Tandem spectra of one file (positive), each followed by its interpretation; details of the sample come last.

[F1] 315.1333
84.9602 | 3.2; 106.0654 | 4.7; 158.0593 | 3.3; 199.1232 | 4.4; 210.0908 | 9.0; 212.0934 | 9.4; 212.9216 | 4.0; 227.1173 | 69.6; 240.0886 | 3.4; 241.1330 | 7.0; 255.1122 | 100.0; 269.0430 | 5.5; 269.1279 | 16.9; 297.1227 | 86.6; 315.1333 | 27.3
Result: Ion C17H19N2O4+, likely [M+H]+ of C17H18N2O4; structure open. (p = 0.95). Retention 143 s.
Peak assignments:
  m/z 315.1333 C17H19N2O4+ (precursor)
  m/z 297.1227 C17H17N2O3+
  m/z 269.1279 C16H17N2O2+
  m/z 255.1122 C15H15N2O2+
  m/z 241.1330 C15H17N2O+
  m/z 227.1173 C14H15N2O+
  m/z 212.0934 C10H14NO4+
  m/z 210.0908 C14H12NO+
  m/z 199.1232 C13H15N2+
  m/z 106.0654 C7H8N+

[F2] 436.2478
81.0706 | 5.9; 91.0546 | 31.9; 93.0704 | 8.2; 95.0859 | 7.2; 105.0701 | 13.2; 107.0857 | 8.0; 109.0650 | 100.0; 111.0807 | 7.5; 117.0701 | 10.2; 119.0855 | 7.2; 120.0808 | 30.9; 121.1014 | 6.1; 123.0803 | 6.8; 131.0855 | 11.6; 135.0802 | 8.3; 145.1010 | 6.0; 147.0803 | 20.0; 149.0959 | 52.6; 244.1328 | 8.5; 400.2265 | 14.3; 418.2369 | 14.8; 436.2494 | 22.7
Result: Ion formula C27H34NO4+; adduct and structure open. (p = 1.00). Retention 160 s.
Peak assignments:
  m/z 436.2494 C27H34NO4+ (precursor)
  m/z 418.2369 C27H32NO3+
  m/z 400.2265 C27H30NO2+
  m/z 244.1328 C15H18NO2+
  m/z 149.0959 C10H13O+
  m/z 147.0803 C10H11O+
  m/z 145.1010 C11H13+
  m/z 135.0802 C9H11O+
  m/z 131.0855 C10H11+
  m/z 123.0803 C8H11O+
  m/z 121.1014 C9H13+
  m/z 120.0808 C8H10N+
  m/z 119.0855 C9H11+
  m/z 117.0701 C9H9+
  m/z 111.0807 C7H11O+
  m/z 109.0650 C7H9O+
  m/z 107.0857 C8H11+
  m/z 105.0701 C8H9+
  m/z 95.0859 C7H11+
  m/z 93.0704 C7H9+
  m/z 91.0546 C7H7+
  m/z 81.0706 C6H9+

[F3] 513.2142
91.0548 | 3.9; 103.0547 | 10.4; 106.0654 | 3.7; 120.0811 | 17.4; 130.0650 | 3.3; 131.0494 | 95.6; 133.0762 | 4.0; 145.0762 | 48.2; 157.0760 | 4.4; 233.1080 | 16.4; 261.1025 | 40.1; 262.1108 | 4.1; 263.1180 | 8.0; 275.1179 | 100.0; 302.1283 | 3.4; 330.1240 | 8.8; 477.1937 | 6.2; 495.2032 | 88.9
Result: Ion C29H29N4O5+, likely [M+H]+ of C29H28N4O5; structure open. (p = 0.99). Retention 149 s.
Peak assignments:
  m/z 495.2032 C29H27N4O4+
  m/z 477.1937 C29H25N4O3+
  m/z 330.1240 C20H16N3O2+
  m/z 275.1179 C18H15N2O+
  m/z 263.1180 C17H15N2O+
  m/z 261.1025 C17H13N2O+
  m/z 233.1080 C16H13N2+
  m/z 157.0760 C10H9N2+
  m/z 145.0762 C9H9N2+
  m/z 131.0494 C9H7O+
  m/z 120.0811 C8H10N+
  m/z 103.0547 C8H7+

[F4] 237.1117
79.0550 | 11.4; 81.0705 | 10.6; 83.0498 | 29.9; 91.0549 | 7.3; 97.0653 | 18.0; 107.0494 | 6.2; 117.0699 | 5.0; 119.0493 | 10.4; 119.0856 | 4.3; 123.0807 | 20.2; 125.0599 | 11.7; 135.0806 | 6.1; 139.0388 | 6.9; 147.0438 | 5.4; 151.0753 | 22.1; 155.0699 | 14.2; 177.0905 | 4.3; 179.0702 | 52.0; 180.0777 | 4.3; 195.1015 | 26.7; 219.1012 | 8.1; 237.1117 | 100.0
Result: Ion C13H17O4+, likely [M+H]+ of C13H16O4; structure open. (p = 0.96). Retention 132 s.
Peak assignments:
  m/z 237.1117 C13H17O4+ (precursor)
  m/z 219.1012 C13H15O3+
  m/z 195.1015 C11H15O3+
  m/z 179.0702 C10H11O3+
  m/z 177.0905 C11H13O2+
  m/z 155.0699 C8H11O3+
  m/z 151.0753 C9H11O2+
  m/z 147.0438 C9H7O2+
  m/z 139.0388 C7H7O3+
  m/z 135.0806 C9H11O+
  m/z 125.0599 C7H9O2+
  m/z 123.0807 C8H11O+
  m/z 119.0856 C9H11+
  m/z 119.0493 C8H7O+
  m/z 117.0699 C9H9+
  m/z 107.0494 C7H7O+
  m/z 97.0653 C6H9O+
  m/z 91.0549 C7H7+
  m/z 83.0498 C5H7O+
  m/z 81.0705 C6H9+
  m/z 79.0550 C6H7+

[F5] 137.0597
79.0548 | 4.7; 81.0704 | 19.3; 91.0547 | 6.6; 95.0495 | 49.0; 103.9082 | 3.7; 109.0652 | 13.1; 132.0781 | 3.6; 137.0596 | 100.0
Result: Ion formula C8H9O2+; adduct and structure open. (p = 1.00). Retention 128 s.
Peak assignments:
  m/z 137.0596 C8H9O2+ (precursor)
  m/z 109.0652 C7H9O+
  m/z 95.0495 C6H7O+
  m/z 91.0547 C7H7+
  m/z 81.0704 C6H9+
  m/z 79.0548 C6H7+

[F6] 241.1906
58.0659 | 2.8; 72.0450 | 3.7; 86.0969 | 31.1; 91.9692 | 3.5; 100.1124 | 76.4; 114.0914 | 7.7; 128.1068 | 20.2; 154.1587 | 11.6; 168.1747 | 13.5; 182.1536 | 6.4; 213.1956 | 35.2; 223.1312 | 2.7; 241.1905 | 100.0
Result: Ion formula C13H25N2O2+; adduct and structure open. Class: Carboxylic acids and derivatives. (p = 1.00). Retention 145 s.
Peak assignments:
  m/z 241.1905 C13H25N2O2+ (precursor)
  m/z 213.1956 C12H25N2O+
  m/z 182.1536 C11H20NO+
  m/z 168.1747 C11H22N+
  m/z 154.1587 C10H20N+
  m/z 128.1068 C7H14NO+
  m/z 114.0914 C6H12NO+
  m/z 100.1124 C6H14N+
  m/z 86.0969 C5H12N+
  m/z 72.0450 C3H6NO+

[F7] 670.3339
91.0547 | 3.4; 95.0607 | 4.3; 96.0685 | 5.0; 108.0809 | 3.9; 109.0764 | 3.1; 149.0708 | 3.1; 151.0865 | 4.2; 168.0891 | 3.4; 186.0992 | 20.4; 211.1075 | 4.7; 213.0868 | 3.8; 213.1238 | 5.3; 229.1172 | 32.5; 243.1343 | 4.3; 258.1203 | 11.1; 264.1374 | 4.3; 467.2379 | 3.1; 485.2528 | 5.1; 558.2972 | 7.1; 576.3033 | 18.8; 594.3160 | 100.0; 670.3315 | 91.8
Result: Not annotated. Retention 152 s.

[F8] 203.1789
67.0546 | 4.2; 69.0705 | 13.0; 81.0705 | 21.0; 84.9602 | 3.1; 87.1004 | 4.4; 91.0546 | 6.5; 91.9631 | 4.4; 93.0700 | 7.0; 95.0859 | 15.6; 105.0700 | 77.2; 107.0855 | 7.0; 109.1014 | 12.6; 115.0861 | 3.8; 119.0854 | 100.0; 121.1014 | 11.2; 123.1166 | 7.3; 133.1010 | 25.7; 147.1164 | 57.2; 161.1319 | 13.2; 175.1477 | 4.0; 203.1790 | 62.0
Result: Ion formula C15H23+; adduct and structure open. (p = 1.00). Retention 154 s.
Peak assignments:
  m/z 203.1790 C15H23+ (precursor)
  m/z 175.1477 C13H19+
  m/z 147.1164 C11H15+
  m/z 133.1010 C10H13+
  m/z 123.1166 C9H15+
  m/z 121.1014 C9H13+
  m/z 119.0854 C9H11+
  m/z 109.1014 C8H13+
  m/z 107.0855 C8H11+
  m/z 105.0700 C8H9+
  m/z 95.0859 C7H11+
  m/z 93.0700 C7H9+
  m/z 91.0546 C7H7+
  m/z 81.0705 C6H9+
  m/z 69.0705 C5H9+
  m/z 67.0546 C5H7+

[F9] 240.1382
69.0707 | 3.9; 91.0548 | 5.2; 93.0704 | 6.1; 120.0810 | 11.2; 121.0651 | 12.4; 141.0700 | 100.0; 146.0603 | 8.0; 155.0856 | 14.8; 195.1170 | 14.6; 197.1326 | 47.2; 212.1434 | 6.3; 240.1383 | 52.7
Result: Ion formula C16H18NO+; adduct and structure open. (p = 0.98). Retention 149 s.
Peak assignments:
  m/z 240.1383 C16H18NO+ (precursor)
  m/z 212.1434 C15H18N+
  m/z 197.1326 C15H17+
  m/z 195.1170 C15H15+
  m/z 155.0856 C12H11+
  m/z 146.0603 C9H8NO+
  m/z 141.0700 C11H9+
  m/z 121.0651 C8H9O+
  m/z 120.0810 C8H10N+
  m/z 93.0704 C7H9+
  m/z 91.0548 C7H7+

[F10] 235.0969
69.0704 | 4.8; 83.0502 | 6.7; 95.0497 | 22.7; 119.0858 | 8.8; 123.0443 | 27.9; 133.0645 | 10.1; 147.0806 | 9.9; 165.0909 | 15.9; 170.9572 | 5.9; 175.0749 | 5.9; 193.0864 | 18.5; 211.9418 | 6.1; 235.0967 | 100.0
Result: Ion formula C13H15O4+; adduct and structure open. (p = 0.98). Retention 134 s.
Peak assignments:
  m/z 235.0967 C13H15O4+ (precursor)
  m/z 193.0864 C11H13O3+
  m/z 175.0749 C11H11O2+
  m/z 165.0909 C10H13O2+
  m/z 147.0806 C10H11O+
  m/z 133.0645 C9H9O+
  m/z 123.0443 C7H7O2+
  m/z 119.0858 C9H11+
  m/z 95.0497 C6H7O+
  m/z 83.0502 C5H7O+
  m/z 69.0704 C5H9+

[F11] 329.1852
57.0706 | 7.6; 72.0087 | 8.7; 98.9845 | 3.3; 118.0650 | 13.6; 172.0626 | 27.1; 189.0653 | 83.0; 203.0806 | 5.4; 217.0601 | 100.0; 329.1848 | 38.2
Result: Ion C19H25N2O3+, likely [M+H]+ of C19H24N2O3; structure open. (p = 0.93). Retention 155 s.
Peak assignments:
  m/z 329.1848 C19H25N2O3+ (precursor)
  m/z 217.0601 C11H9N2O3+
  m/z 189.0653 C10H9N2O2+
  m/z 172.0626 C10H8N2O+•
  m/z 118.0650 C8H8N+
  m/z 72.0087 C2H2NO2+
  m/z 57.0706 C4H9+

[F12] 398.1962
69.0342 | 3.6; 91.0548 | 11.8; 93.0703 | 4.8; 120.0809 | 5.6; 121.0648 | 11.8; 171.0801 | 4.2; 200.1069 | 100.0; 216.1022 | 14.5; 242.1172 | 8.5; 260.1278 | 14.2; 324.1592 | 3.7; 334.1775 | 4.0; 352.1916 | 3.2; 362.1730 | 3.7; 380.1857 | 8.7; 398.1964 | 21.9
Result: Tentative composition C23H28NO5+. This ion alone may not settle the call. (p = 0.86). Retention 148 s.
Peak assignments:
  m/z 398.1964 C23H28NO5+ (precursor)
  m/z 380.1857 C23H26NO4+
  m/z 260.1278 C15H18NO3+
  m/z 242.1172 C15H16NO2+
  m/z 216.1022 C13H14NO2+
  m/z 200.1069 C13H14NO+
  m/z 171.0801 C12H11O+
  m/z 121.0648 C8H9O+
  m/z 120.0809 C8H10N+
  m/z 93.0703 C7H9+
  m/z 91.0548 C7H7+

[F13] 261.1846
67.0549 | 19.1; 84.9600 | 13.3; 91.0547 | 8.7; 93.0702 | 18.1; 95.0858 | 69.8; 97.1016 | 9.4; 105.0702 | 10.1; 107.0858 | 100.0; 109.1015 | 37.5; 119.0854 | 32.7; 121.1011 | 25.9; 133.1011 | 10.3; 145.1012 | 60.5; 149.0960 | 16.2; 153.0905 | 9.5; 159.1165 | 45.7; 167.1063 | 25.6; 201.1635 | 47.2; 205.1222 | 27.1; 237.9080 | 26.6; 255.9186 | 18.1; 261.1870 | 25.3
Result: Ion formula C17H25O2+; adduct and structure open. (p = 1.00). Retention 142 s.
Peak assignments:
  m/z 261.1870 C17H25O2+ (precursor)
  m/z 205.1222 C13H17O2+
  m/z 201.1635 C15H21+
  m/z 167.1063 C10H15O2+
  m/z 159.1165 C12H15+
  m/z 153.0905 C9H13O2+
  m/z 149.0960 C10H13O+
  m/z 145.1012 C11H13+
  m/z 133.1011 C10H13+
  m/z 121.1011 C9H13+
  m/z 119.0854 C9H11+
  m/z 109.1015 C8H13+
  m/z 107.0858 C8H11+
  m/z 105.0702 C8H9+
  m/z 97.1016 C7H13+
  m/z 95.0858 C7H11+
  m/z 93.0702 C7H9+
  m/z 91.0547 C7H7+
  m/z 67.0549 C5H7+

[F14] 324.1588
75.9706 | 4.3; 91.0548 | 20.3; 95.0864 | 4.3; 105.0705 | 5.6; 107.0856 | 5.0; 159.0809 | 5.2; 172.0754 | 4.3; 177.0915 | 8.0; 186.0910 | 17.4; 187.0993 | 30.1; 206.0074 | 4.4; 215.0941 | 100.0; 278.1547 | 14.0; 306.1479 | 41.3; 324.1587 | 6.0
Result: Ion formula C20H22NO3+; adduct and structure open. (p = 0.99). Retention 157 s.
Peak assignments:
  m/z 324.1587 C20H22NO3+ (precursor)
  m/z 306.1479 C20H20NO2+
  m/z 278.1547 C19H20NO+
  m/z 215.0941 C13H13NO2+•
  m/z 187.0993 C12H13NO+•
  m/z 186.0910 C12H12NO+
  m/z 177.0915 C11H13O2+
  m/z 172.0754 C11H10NO+
  m/z 159.0809 C11H11O+
  m/z 107.0856 C8H11+
  m/z 105.0705 C8H9+
  m/z 95.0864 C7H11+
  m/z 91.0548 C7H7+

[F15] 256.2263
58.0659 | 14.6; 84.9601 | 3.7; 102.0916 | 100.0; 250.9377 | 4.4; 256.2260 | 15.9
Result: Ion C15H30NO2+, likely [M+H]+ of C15H29NO2; structure open. Class: Organooxygen compounds. (p = 0.96). Retention 155 s.
Structure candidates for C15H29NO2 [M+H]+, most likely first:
  0.18 CN(C)CC1COC2(CCC(C(C)(C)C)CC2)O1
  0.16 CCNCC1COC2(CCC(C(C)(C)C)CC2)O1
  0.66 none of these
Peak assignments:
  m/z 256.2260 C15H30NO2+ (precursor)
  m/z 102.0916 C5H12NO+
  m/z 58.0659 C3H8N+

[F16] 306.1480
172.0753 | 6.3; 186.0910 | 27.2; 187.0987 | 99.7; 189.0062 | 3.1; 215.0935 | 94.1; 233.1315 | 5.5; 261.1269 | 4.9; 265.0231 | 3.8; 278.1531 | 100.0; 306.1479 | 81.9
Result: Tentative composition C20H20NO2+. (p = 0.78) Possibly an in-source product of F14. Retention 156 s.
Peak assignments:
  m/z 306.1479 C20H20NO2+ (precursor)
  m/z 278.1531 C19H20NO+
  m/z 261.1269 C19H17O+
  m/z 215.0935 C13H13NO2+•
  m/z 187.0987 C12H13NO+•
  m/z 186.0910 C12H12NO+
  m/z 172.0753 C11H10NO+

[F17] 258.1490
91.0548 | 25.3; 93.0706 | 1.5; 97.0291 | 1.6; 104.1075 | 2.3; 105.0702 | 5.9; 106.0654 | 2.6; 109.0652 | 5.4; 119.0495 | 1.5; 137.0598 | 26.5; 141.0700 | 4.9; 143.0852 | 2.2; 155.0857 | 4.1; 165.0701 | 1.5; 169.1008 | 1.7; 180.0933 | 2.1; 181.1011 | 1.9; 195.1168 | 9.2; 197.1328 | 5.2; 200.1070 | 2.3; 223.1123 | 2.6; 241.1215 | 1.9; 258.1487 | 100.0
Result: Ion formula C16H20NO2+; adduct and structure open. (p = 1.00). Retention 133 s.
Peak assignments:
  m/z 258.1487 C16H20NO2+ (precursor)
  m/z 223.1123 C16H15O+
  m/z 200.1070 C13H14NO+
  m/z 197.1328 C15H17+
  m/z 195.1168 C15H15+
  m/z 181.1011 C14H13+
  m/z 169.1008 C13H13+
  m/z 165.0701 C13H9+
  m/z 155.0857 C12H11+
  m/z 143.0852 C11H11+
  m/z 141.0700 C11H9+
  m/z 137.0598 C8H9O2+
  m/z 119.0495 C8H7O+
  m/z 109.0652 C7H9O+
  m/z 106.0654 C7H8N+
  m/z 105.0702 C8H9+
  m/z 104.1075 C5H14NO+
  m/z 97.0291 C5H5O2+
  m/z 93.0706 C7H9+
  m/z 91.0548 C7H7+

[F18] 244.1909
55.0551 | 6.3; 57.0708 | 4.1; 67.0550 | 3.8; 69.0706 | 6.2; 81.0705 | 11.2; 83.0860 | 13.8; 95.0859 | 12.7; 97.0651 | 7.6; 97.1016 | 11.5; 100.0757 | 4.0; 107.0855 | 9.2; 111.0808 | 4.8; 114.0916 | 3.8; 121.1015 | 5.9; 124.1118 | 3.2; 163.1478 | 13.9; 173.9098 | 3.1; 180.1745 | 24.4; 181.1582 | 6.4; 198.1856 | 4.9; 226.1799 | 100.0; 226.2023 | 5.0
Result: Ion C13H26NO3+, likely [M+H]+ of C13H25NO3; structure open. Class: Fatty Acyls. (p = 0.97). Retention 158 s.
Structure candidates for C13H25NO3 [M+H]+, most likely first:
  0.21 13-amino-13-oxotridecanoic acid, NC(=O)CCCCCCCCCCCC(=O)O (in silico)
  0.79 none of these
Peak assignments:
  m/z 226.1799 C13H24NO2+
  m/z 198.1856 C12H24NO+
  m/z 181.1582 C12H21O+
  m/z 180.1745 C12H22N+
  m/z 163.1478 C12H19+
  m/z 121.1015 C9H13+
  m/z 111.0808 C7H11O+
  m/z 107.0855 C8H11+
  m/z 100.0757 C5H10NO+
  m/z 97.1016 C7H13+
  m/z 97.0651 C6H9O+
  m/z 95.0859 C7H11+
  m/z 83.0860 C6H11+
  m/z 81.0705 C6H9+
  m/z 69.0706 C5H9+
  m/z 57.0708 C4H9+
  m/z 55.0551 C4H7+

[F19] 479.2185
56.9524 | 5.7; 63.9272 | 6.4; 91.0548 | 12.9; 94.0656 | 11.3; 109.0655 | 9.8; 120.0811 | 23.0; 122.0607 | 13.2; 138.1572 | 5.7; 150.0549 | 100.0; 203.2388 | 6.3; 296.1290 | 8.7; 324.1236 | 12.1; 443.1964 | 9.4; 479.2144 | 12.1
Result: Ion C27H31N2O6+, likely [M+H]+ of C27H30N2O6; structure open. (p = 0.93). Retention 158 s.
Peak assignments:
  m/z 479.2144 C27H31N2O6+ (precursor)
  m/z 443.1964 C27H27N2O4+
  m/z 324.1236 C19H18NO4+
  m/z 296.1290 C18H18NO3+
  m/z 150.0549 C8H8NO2+
  m/z 122.0607 C7H8NO+
  m/z 120.0811 C8H10N+
  m/z 109.0655 C7H9O+
  m/z 94.0656 C6H8N+
  m/z 91.0548 C7H7+

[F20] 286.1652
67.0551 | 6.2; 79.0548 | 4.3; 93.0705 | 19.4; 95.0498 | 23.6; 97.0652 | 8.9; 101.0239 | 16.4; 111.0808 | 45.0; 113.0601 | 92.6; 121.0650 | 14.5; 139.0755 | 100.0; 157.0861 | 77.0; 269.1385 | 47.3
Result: Ion C14H24NO5+, likely [M+NH4]+ of C14H20O5; structure open. (p = 0.98). Retention 149 s.
Structure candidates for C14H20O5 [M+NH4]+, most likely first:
  0.15 CC1CC=CC(=O)OC(C)CCC(O)C=CC(=O)O1
  0.04 Colletol, CC1CC=CC(=O)OC(C)CC(O)CC=CC(=O)O1
  0.81 none of these
Peak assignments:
  m/z 269.1385 C14H21O5+
  m/z 157.0861 C8H13O3+
  m/z 139.0755 C8H11O2+
  m/z 121.0650 C8H9O+
  m/z 113.0601 C6H9O2+
  m/z 111.0808 C7H11O+
  m/z 101.0239 C4H5O3+
  m/z 97.0652 C6H9O+
  m/z 95.0498 C6H7O+
  m/z 93.0705 C7H9+
  m/z 79.0548 C6H7+
  m/z 67.0551 C5H7+

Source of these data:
Source: Solanum tuberosum
Mass spectrometer: Orbitrap
Study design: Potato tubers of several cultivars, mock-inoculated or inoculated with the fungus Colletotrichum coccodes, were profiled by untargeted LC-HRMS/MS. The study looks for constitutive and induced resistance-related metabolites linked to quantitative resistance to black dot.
Material: tuber skin (periderm)
Extract: methanol with 1% acetic acid
Repository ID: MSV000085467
